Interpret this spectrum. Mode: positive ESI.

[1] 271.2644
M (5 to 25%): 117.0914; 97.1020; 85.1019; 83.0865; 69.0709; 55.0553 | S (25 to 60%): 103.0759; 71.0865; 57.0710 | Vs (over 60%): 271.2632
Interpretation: Ion C17H35O2+, likely [M+H]+ of C17H34O2; structure open. Class: Fatty Acyls. RT = 1689 s.
Possible structures for C17H34O2 [M+H]+ (probability): Methyl hexadecanoate, CCCCCCCCCCCCCCCC(=O)OC, p=38%; other, p=62%

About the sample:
Organism: Streptomyces coelicolor
Acquired on: Diones UltiMate 3000
Preparation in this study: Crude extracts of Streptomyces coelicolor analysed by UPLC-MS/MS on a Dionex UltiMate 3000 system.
Data set: Streptomyces data August 2019
